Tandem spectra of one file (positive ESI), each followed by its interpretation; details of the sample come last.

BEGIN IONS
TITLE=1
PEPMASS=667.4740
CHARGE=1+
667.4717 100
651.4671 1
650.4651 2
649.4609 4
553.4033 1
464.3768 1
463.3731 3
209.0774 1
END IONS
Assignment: Unassigned. Eluted at 458 s.

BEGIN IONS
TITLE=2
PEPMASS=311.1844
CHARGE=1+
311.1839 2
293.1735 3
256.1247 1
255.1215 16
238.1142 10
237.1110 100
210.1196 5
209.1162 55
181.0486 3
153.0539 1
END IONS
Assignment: Ion C17H27O5+, likely [M+H]+ of C17H26O5; structure open. Estimated probability 0.82. Eluted at 483 s.
Fragment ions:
311.1839 C17H27O5+ precursor
255.1215 C13H19O5+
237.1110 C13H17O4+
209.1162 C12H17O3+

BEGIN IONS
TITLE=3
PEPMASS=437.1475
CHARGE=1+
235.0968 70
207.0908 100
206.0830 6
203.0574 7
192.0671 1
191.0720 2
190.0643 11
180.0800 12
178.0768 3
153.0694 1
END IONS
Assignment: Putatively Losartan carboxylic acid (C22H21ClN6O2, [M+H]+): CCCCc1nc(Cl)c(C(=O)O)n1Cc1ccc(-c2ccccc2-c2nn[nH]n2)cc1. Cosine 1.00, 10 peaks. Eluted at 451 s.
Fragment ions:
235.0968 C14H11N4+
207.0908 C14H11N2+
203.0574 C8H12ClN2O2+
190.0643 C14H8N+
180.0800 C13H10N+
153.0694 C12H9+

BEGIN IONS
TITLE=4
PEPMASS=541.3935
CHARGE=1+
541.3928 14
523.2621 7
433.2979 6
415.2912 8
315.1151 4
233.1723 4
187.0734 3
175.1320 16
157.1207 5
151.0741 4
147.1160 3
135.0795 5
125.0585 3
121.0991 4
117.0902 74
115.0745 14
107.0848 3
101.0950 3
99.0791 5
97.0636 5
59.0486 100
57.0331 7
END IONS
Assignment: Tentative: PPG (9) (C27H56O10, [M+H]+), CC(O)COC(C)COC(C)COC(C)COC(C)COC(C)COC(C)COC(C)COC(C)CO, or a close isomer. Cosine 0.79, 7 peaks. Eluted at 470 s.
Fragment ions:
541.3928 C27H57O10+ precursor
233.1723 C12H25O4+
175.1320 C9H19O3+
117.0902 C6H13O2+
115.0745 C6H11O2+
101.0950 C6H13O+
99.0791 C6H11O+
59.0486 C3H7O+
57.0331 C3H5O+

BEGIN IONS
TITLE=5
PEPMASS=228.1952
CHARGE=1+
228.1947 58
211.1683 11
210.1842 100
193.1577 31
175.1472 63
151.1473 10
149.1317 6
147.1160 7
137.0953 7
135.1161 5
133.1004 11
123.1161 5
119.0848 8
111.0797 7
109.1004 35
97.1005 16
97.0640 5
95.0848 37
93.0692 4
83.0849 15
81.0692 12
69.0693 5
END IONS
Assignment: The ion is C13H26NO2+. Estimated probability 1.00. Eluted at 493 s.
Fragment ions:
228.1947 C13H26NO2+ precursor
211.1683 C13H23O2+
210.1842 C13H24NO+
193.1577 C13H21O+
175.1472 C13H19+
151.1473 C11H19+
149.1317 C11H17+
147.1160 C11H15+
135.1161 C10H15+
133.1004 C10H13+
123.1161 C9H15+
119.0848 C9H11+
111.0797 C7H11O+
109.1004 C8H13+
97.1005 C7H13+
97.0640 C6H9O+
95.0848 C7H11+
93.0692 C7H9+
83.0849 C6H11+
81.0692 C6H9+
69.0693 C5H9+

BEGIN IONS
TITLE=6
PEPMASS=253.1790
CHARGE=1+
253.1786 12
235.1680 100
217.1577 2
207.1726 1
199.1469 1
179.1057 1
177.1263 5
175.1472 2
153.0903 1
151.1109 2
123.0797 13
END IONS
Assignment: Ion C15H25O3+, likely [M+H]+ of C15H24O3; structure open. Estimated probability 0.97. Eluted at 440 s.
Fragment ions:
253.1786 C15H25O3+ precursor
235.1680 C15H23O2+
177.1263 C12H17O+
123.0797 C8H11O+
Chance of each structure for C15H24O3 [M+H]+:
CC1CCC(C(C)(O)CC2=CC(C)(C)CC2=O)O1 0.18
Pestabacillin B, CC1=CC(=O)CC(C)(C)C1CCC(C)CC(=O)O 0.04
Tomentosin, 4-hydroxy-11,13-dihydro, CC(O)CCC1=CCC2C(CC1C)OC(=O)C2C 0.03
Chondroterpene E, CC1C(=O)CC2(O)CC3(O)CC(C)(C)CC3C12C 0.03
none of these 0.72

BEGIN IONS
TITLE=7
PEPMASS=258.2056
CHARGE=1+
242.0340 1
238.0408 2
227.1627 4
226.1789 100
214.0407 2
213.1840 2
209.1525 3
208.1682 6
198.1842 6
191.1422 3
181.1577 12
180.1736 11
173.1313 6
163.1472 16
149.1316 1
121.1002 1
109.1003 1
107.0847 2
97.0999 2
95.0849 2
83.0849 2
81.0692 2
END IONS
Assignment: Ion C14H28NO3+, likely [M+H]+ of C14H27NO3; structure open. Estimated probability 0.98. Eluted at 478 s.
Fragment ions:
227.1627 C13H23O3+
226.1789 C13H24NO2+
208.1682 C13H22NO+
198.1842 C12H24NO+
181.1577 C12H21O+
180.1736 C12H22N+
173.1313 C13H17+
163.1472 C12H19+
Chance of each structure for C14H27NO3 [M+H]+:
COC(=O)CCCCCCCCCCCC(N)=O (in silico) 0.09
14-amino-14-oxotetradecanoic acid, NC(=O)CCCCCCCCCCCCC(=O)O (in silico) 0.03
none of these 0.88

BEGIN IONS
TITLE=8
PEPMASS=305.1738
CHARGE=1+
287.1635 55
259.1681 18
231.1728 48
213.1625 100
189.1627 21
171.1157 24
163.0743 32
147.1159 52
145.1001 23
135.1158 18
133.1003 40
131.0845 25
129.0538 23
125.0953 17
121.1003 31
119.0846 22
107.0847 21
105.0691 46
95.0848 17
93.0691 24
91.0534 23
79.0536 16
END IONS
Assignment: The ion is C18H25O4+. Estimated probability 1.00. Eluted at 482 s.
Fragment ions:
259.1681 C17H23O2+
231.1728 C16H23O+
213.1625 C16H21+
189.1627 C14H21+
171.1157 C13H15+
163.0743 C10H11O2+
147.1159 C11H15+
145.1001 C11H13+
135.1158 C10H15+
133.1003 C10H13+
131.0845 C10H11+
129.0538 C6H9O3+
125.0953 C8H13O+
121.1003 C9H13+
119.0846 C9H11+
107.0847 C8H11+
105.0691 C8H9+
95.0848 C7H11+
93.0691 C7H9+
91.0534 C7H7+
79.0536 C6H7+
Chance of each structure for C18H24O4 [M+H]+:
C=C1CCC(C2CC(=O)OC2=O)C(=O)CCC2C1CC2(C)C 0.29
none of these 0.71

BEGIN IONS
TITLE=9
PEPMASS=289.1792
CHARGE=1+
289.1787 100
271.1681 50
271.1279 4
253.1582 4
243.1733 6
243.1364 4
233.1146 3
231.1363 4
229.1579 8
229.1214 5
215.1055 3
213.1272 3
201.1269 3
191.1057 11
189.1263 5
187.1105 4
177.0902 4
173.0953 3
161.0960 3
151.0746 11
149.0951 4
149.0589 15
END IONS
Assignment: Ion C18H25O3+, likely [M+H]+ of C18H24O3; structure open. Estimated probability 0.87. Eluted at 475 s.
Fragment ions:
289.1787 C18H25O3+ precursor
271.1681 C18H23O2+
243.1733 C17H23O+
243.1364 C16H19O2+
231.1363 C15H19O2+
229.1579 C16H21O+
229.1214 C15H17O2+
215.1055 C14H15O2+
201.1269 C14H17O+
191.1057 C12H15O2+
189.1263 C13H17O+
187.1105 C13H15O+
177.0902 C11H13O2+
173.0953 C12H13O+
161.0960 C11H13O+
151.0746 C9H11O2+
149.0951 C10H13O+
149.0589 C9H9O2+

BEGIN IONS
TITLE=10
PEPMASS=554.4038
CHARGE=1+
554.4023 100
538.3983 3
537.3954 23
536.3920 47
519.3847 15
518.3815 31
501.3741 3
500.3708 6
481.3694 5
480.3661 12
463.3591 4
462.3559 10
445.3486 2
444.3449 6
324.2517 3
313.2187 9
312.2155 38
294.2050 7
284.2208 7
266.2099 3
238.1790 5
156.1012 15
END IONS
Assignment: Ion C31H56NO7+, likely [M+H]+ of C31H55NO7; structure open. Estimated probability 0.75. Eluted at 431 s.
Fragment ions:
554.4023 C31H56NO7+ precursor
536.3920 C31H54NO6+
518.3815 C31H52NO5+
500.3708 C31H50NO4+
480.3661 C28H50NO5+
462.3559 C28H48NO4+
444.3449 C28H46NO3+
324.2517 C19H34NO3+
312.2155 C17H30NO4+
294.2050 C17H28NO3+
284.2208 C16H30NO3+
266.2099 C16H28NO2+
238.1790 C14H24NO2+
156.1012 C8H14NO2+

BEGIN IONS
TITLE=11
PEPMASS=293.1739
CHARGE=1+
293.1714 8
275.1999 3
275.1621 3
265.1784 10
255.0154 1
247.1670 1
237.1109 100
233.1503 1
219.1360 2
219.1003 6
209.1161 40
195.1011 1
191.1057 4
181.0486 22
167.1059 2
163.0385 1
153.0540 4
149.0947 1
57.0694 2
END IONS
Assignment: Ion C17H25O4+, likely [M+H]+ of C17H24O4; structure open. Estimated probability 0.82. Eluted at 485 s.
Fragment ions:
293.1714 C17H25O4+ precursor
265.1784 C16H25O3+
237.1109 C13H17O4+
219.1003 C13H15O3+
209.1161 C12H17O3+
191.1057 C12H15O2+
181.0486 C9H9O4+

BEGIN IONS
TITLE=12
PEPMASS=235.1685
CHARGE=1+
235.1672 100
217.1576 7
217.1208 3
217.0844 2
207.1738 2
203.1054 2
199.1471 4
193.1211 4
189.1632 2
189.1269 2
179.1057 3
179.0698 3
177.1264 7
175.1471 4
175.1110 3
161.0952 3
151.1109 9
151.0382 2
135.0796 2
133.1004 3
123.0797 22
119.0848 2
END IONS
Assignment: The ion is C15H23O2+. Estimated probability 1.00. Eluted at 441 s.
Fragment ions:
235.1672 C15H23O2+ precursor
217.1576 C15H21O+
207.1738 C14H23O+
199.1471 C15H19+
193.1211 C12H17O2+
189.1632 C14H21+
189.1269 C13H17O+
179.1057 C11H15O2+
177.1264 C12H17O+
175.1471 C13H19+
175.1110 C12H15O+
161.0952 C11H13O+
151.1109 C10H15O+
135.0796 C9H11O+
133.1004 C10H13+
123.0797 C8H11O+
119.0848 C9H11+

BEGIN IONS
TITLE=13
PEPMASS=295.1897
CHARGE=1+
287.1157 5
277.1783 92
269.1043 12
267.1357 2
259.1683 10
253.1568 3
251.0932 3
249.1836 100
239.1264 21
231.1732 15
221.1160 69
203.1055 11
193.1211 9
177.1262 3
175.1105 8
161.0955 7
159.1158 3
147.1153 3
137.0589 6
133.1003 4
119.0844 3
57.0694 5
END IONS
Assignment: Ion C17H27O4+, likely [M+H]+ of C17H26O4; structure open. Estimated probability 0.95. Eluted at 456 s.
Fragment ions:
277.1783 C17H25O3+
259.1683 C17H23O2+
249.1836 C16H25O2+
239.1264 C13H19O4+
231.1732 C16H23O+
221.1160 C13H17O3+
193.1211 C12H17O2+
175.1105 C12H15O+
161.0955 C11H13O+
137.0589 C8H9O2+
133.1003 C10H13+
57.0694 C4H9+

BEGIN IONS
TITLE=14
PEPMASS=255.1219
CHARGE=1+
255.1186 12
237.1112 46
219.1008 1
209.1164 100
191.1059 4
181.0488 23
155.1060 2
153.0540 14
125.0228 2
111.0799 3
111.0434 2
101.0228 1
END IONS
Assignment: The ion is C13H19O5+. Estimated probability 1.00. Eluted at 484 s.
Fragment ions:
255.1186 C13H19O5+ precursor
237.1112 C13H17O4+
209.1164 C12H17O3+
191.1059 C12H15O2+
181.0488 C9H9O4+
153.0540 C8H9O3+

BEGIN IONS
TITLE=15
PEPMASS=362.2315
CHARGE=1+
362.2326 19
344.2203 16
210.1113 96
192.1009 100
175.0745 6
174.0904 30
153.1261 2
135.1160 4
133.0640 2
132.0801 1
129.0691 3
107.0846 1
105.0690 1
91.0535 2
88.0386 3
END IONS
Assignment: Ion C21H32NO4+, likely [M+H]+ of C21H31NO4; structure open. Estimated probability 0.72. Eluted at 487 s.
Fragment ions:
362.2326 C21H32NO4+ precursor
344.2203 C21H30NO3+
210.1113 C11H16NO3+
192.1009 C11H14NO2+
175.0745 C11H11O2+
174.0904 C11H12NO+

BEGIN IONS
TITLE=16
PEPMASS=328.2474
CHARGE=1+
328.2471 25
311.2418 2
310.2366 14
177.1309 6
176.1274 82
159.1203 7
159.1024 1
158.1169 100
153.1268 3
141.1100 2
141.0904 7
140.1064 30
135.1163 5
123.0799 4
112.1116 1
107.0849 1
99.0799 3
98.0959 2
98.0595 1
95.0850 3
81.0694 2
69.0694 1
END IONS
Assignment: C18H33NO4, [M+H]+, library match (level 2). SMILES CC(C)CC1NC(=O)CCCCCCCC(C)OC(=O)CC1O. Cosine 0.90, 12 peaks. Eluted at 469 s.
Fragment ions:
328.2471 C18H34NO4+ precursor
310.2366 C18H32NO3+
176.1274 C8H18NO3+
158.1169 C8H16NO2+
140.1064 C8H14NO+
135.1163 C10H15+
123.0799 C8H11O+
112.1116 C7H14N+
107.0849 C8H11+

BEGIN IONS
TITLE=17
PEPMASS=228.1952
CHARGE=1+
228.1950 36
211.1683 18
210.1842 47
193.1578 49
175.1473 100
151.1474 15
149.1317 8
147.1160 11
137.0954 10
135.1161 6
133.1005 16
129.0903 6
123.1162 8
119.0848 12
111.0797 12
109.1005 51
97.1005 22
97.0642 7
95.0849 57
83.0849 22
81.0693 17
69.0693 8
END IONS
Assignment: The ion is C13H26NO2+. Estimated probability 1.00. Eluted at 432 s.
Fragment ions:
228.1950 C13H26NO2+ precursor
211.1683 C13H23O2+
210.1842 C13H24NO+
193.1578 C13H21O+
175.1473 C13H19+
151.1474 C11H19+
149.1317 C11H17+
147.1160 C11H15+
135.1161 C10H15+
133.1005 C10H13+
129.0903 C7H13O2+
123.1162 C9H15+
119.0848 C9H11+
111.0797 C7H11O+
109.1005 C8H13+
97.1005 C7H13+
97.0642 C6H9O+
95.0849 C7H11+
83.0849 C6H11+
81.0693 C6H9+
69.0693 C5H9+

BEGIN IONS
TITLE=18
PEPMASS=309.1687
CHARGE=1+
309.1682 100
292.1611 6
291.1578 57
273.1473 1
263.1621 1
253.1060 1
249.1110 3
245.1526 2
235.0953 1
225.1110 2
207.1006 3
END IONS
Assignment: Ion C17H25O5+, likely [M+H]+ of C17H24O5; structure open. Estimated probability 0.96. Eluted at 478 s.
Fragment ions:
309.1682 C17H25O5+ precursor
291.1578 C17H23O4+
249.1110 C14H17O4+
207.1006 C12H15O3+
Chance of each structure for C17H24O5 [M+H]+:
Cc1c(O)c(C(=O)CC(C)C)c(O)c(C(=O)CC(C)C)c1O 0.10
1-(2,4,6-trihydroxy-3-methyl-5-pentanoylphenyl)pentan-1-one, CCCCC(=O)c1c(O)c(C)c(O)c(C(=O)CCCC)c1O 0.04
none of these 0.86

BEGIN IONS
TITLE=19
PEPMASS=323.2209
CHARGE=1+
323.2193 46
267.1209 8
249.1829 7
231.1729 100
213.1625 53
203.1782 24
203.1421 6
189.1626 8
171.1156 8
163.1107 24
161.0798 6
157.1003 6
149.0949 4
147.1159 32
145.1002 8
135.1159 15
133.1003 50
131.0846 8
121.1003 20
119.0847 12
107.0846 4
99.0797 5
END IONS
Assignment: The ion is C19H31O4+. Estimated probability 1.00. Eluted at 492 s.
Fragment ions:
323.2193 C19H31O4+ precursor
249.1829 C16H25O2+
231.1729 C16H23O+
213.1625 C16H21+
203.1782 C15H23+
203.1421 C14H19O+
189.1626 C14H21+
171.1156 C13H15+
163.1107 C11H15O+
161.0798 C7H13O4+
157.1003 C12H13+
149.0949 C10H13O+
147.1159 C11H15+
145.1002 C11H13+
135.1159 C10H15+
133.1003 C10H13+
131.0846 C10H11+
121.1003 C9H13+
119.0847 C9H11+
107.0846 C8H11+
99.0797 C6H11O+

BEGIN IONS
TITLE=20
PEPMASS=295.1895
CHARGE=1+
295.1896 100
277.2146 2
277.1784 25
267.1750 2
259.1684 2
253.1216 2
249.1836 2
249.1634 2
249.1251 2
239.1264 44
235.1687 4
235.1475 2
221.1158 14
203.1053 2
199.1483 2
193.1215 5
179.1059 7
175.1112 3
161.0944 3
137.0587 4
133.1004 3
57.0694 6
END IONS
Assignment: Ion C17H27O4+, likely [M+H]+ of C17H26O4; structure open. Estimated probability 0.82. Eluted at 480 s.
Fragment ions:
295.1896 C17H27O4+ precursor
277.1784 C17H25O3+
259.1684 C17H23O2+
249.1836 C16H25O2+
239.1264 C13H19O4+
235.1687 C15H23O2+
221.1158 C13H17O3+
193.1215 C12H17O2+
179.1059 C11H15O2+
175.1112 C12H15O+
161.0944 C11H13O+
137.0587 C8H9O2+
133.1004 C10H13+
57.0694 C4H9+
Chance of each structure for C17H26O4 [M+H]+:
CC(C)COC(=O)C1C2CC3C1OC(=O)C3(C)C2C(C)C 0.05
CC(C)COC(=O)C1C2CC3C(C(=O)OC31C)C2C(C)C 0.04
CC(C)CC12CCC3C(C)CCC4CC(=O)OC(O1)C43O2 0.04
none of these 0.87

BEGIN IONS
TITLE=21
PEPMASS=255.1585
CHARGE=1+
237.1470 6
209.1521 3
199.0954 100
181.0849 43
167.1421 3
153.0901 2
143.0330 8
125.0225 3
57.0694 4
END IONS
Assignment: Ion C14H23O4+, likely [M+H]+ of C14H22O4; structure open. Estimated probability 0.97. Eluted at 470 s.
Fragment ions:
237.1470 C14H21O3+
199.0954 C10H15O4+
181.0849 C10H13O3+
143.0330 C6H7O4+
Chance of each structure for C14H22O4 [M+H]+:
dibutyl hex-3-ynedioate, CCCCOC(=O)CC#CCC(=O)OCCCC 0.06
dibutyl 2,3-dimethylidenebutanedioate, C=C(C(=C)C(=O)OCCCC)C(=O)OCCCC 0.05
none of these 0.89

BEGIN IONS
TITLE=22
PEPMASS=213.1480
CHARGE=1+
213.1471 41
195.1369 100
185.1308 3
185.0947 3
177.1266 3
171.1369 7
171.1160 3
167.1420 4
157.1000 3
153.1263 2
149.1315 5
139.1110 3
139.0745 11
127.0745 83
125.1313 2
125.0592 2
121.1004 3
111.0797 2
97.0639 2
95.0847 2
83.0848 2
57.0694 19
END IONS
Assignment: The ion is C12H21O3+. Estimated probability 1.00. Eluted at 458 s.
Fragment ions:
213.1471 C12H21O3+ precursor
195.1369 C12H19O2+
171.1369 C10H19O2+
149.1315 C11H17+
139.0745 C8H11O2+
127.0745 C7H11O2+
57.0694 C4H9+

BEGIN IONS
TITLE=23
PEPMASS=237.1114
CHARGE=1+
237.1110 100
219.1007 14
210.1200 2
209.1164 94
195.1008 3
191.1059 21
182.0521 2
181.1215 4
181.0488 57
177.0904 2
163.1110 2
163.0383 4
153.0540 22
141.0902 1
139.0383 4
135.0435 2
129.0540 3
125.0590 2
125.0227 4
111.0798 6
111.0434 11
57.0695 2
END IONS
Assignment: The ion is C13H17O4+. Estimated probability 1.00. Eluted at 483 s.
Fragment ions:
237.1110 C13H17O4+ precursor
219.1007 C13H15O3+
209.1164 C12H17O3+
191.1059 C12H15O2+
181.0488 C9H9O4+
163.0383 C9H7O3+
153.0540 C8H9O3+
139.0383 C7H7O3+
125.0227 C6H5O3+
111.0798 C7H11O+
111.0434 C6H7O2+

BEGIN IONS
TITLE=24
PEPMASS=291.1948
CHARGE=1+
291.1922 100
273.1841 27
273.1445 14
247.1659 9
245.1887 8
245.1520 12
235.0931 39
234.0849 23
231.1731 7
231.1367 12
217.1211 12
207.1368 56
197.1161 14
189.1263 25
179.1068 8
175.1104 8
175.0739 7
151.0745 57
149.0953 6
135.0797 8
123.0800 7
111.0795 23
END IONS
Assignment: The ion is C18H27O3+. Estimated probability 0.99. Eluted at 448 s.
Fragment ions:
291.1922 C18H27O3+ precursor
273.1841 C18H25O2+
245.1887 C17H25O+
245.1520 C16H21O2+
231.1731 C16H23O+
231.1367 C15H19O2+
217.1211 C14H17O2+
207.1368 C13H19O2+
197.1161 C11H17O3+
189.1263 C13H17O+
175.1104 C12H15O+
175.0739 C11H11O2+
151.0745 C9H11O2+
149.0953 C10H13O+
135.0797 C9H11O+
123.0800 C8H11O+
111.0795 C7H11O+

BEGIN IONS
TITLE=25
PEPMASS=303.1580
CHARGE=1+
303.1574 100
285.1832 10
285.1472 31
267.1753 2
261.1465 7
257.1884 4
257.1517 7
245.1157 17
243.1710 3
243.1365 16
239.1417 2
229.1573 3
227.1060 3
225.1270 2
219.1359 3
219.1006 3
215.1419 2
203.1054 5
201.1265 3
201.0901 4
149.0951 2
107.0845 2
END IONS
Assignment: The ion is C18H23O4+. Estimated probability 1.00. Eluted at 461 s.
Fragment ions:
303.1574 C18H23O4+ precursor
285.1472 C18H21O3+
261.1465 C16H21O3+
257.1517 C17H21O2+
245.1157 C15H17O3+
243.1365 C16H19O2+
239.1417 C17H19O+
229.1573 C16H21O+
227.1060 C15H15O2+
219.1359 C14H19O2+
219.1006 C13H15O3+
215.1419 C15H19O+
203.1054 C13H15O2+
201.1265 C14H17O+
201.0901 C13H13O2+
149.0951 C10H13O+
107.0845 C8H11+

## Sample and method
Source given for the study: environmental samples
Acquired on: LTQ Orbitrap Elite
This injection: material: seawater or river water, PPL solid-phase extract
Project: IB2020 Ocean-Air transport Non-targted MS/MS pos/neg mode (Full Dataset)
